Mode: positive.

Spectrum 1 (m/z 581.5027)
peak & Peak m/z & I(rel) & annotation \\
1 & 302.2479 & 100 &  \\
2 & 303.2508 & 25 &  \\
3 & 184.0766 & 18 &  \\
4 & 86.0981 & 12 & C5H12N+ \\
5 & 125.0017 & 10 &  \\
6 & 104.1110 & 8 &  \\
7 & 81.0752 & 4 &  \\
8 & 83.0862 & 3 &  \\
9 & 123.1229 & 3 &  \\
10 & 304.2519 & 3 &  \\
What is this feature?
Composition C36H66N2NaO2+; not identified further. Confidence 0.98. RT 3.2 min.

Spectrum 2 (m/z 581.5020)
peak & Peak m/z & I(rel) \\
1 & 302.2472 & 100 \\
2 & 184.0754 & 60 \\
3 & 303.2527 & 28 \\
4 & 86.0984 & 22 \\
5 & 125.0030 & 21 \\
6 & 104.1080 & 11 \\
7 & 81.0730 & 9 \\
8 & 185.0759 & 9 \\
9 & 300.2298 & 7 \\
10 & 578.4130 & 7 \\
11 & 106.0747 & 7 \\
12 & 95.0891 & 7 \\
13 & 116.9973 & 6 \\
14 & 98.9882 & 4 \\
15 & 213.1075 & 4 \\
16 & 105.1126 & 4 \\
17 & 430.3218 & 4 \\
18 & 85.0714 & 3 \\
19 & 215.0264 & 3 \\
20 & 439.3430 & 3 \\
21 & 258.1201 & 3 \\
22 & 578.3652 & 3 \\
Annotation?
Unassigned. RT 3.3 min.

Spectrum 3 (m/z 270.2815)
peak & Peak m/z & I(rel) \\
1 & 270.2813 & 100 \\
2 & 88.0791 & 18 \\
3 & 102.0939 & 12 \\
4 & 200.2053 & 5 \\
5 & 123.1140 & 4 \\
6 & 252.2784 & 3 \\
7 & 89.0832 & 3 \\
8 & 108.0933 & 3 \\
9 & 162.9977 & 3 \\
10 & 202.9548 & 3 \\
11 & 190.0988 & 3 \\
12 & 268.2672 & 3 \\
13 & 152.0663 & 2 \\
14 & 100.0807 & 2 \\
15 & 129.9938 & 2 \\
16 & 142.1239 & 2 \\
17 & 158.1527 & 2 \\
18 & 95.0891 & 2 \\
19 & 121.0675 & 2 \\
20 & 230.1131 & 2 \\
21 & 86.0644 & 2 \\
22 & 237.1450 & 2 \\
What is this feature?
Not annotated. RT 3.5 min.

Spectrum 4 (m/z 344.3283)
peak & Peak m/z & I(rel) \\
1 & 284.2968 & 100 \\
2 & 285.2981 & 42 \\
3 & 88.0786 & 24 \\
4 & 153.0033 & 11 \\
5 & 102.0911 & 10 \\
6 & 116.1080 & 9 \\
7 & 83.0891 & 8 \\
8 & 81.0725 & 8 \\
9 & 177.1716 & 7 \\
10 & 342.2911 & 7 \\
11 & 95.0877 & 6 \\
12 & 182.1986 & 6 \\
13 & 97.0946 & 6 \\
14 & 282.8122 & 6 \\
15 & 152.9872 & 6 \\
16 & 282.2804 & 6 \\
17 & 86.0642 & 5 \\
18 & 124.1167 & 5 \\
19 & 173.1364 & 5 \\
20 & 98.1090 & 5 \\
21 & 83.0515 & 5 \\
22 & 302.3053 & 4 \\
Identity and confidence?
Unknown. RT 3.7 min.

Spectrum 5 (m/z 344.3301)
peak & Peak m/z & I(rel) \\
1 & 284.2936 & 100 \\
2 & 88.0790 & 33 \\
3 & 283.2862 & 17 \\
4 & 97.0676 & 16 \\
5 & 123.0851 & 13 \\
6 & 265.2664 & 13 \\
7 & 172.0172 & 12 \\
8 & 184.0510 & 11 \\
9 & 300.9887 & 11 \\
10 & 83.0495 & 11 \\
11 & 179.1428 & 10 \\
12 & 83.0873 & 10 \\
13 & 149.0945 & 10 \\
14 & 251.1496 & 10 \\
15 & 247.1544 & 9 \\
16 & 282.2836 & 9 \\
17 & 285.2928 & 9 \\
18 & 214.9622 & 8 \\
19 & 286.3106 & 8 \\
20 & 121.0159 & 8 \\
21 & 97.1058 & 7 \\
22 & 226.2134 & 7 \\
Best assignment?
Unknown. RT 3.8 min.

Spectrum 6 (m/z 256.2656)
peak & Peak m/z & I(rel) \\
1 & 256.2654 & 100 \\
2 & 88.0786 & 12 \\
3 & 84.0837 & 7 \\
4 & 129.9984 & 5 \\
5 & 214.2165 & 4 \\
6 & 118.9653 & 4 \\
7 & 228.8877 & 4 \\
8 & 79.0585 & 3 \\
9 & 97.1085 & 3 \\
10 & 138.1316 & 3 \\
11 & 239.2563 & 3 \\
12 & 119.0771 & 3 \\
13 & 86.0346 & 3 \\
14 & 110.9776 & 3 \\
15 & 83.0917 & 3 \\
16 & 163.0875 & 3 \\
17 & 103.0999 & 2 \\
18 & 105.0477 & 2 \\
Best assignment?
No annotation. RT 3.9 min.

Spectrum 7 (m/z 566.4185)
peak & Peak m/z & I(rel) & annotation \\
1 & 284.2967 & 100 & C18H38NO+ \\
2 & 425.4028 & 35 & C27H53O3+ \\
3 & 394.4063 & 20 & C26H52NO+ \\
4 & 88.0771 & 16 & C4H10NO+ \\
5 & 79.0560 & 15 &  \\
6 & 285.3039 & 15 &  \\
7 & 81.0739 & 14 &  \\
8 & 184.0776 & 14 & C12H10NO+ \\
9 & 256.2647 & 13 & C16H34NO+ \\
10 & 283.2817 & 12 &  \\
11 & 125.0055 & 11 &  \\
12 & 426.4012 & 10 &  \\
13 & 83.0886 & 9 &  \\
14 & 91.0569 & 9 &  \\
15 & 282.2786 & 9 & C18H36NO+ \\
16 & 186.1908 & 8 &  \\
17 & 563.3302 & 8 &  \\
18 & 84.0915 & 8 &  \\
19 & 142.1296 & 8 &  \\
20 & 150.0216 & 7 &  \\
21 & 123.1216 & 7 &  \\
22 & 149.1377 & 7 &  \\
Annotation?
The ion is best explained as C29H61NO7P+. RT 3.9 min.

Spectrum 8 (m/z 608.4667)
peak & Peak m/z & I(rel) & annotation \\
1 & 184.0760 & 100 & C12H10NO+ \\
2 & 86.1002 & 39 &  \\
3 & 125.0026 & 39 &  \\
4 & 104.1082 & 10 & C5H14NO+ \\
5 & 98.9868 & 8 &  \\
6 & 608.4628 & 5 & C32H67NO7P+ (precursor) \\
7 & 185.0780 & 4 &  \\
Best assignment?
[M+H]+ of LPC 24:0, C32H66NO7P (rule-based lipid annotation). RT 4.0 min.

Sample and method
Sample origin: Mus musculus
Instrument: maXis
Material: ear tissue
Study: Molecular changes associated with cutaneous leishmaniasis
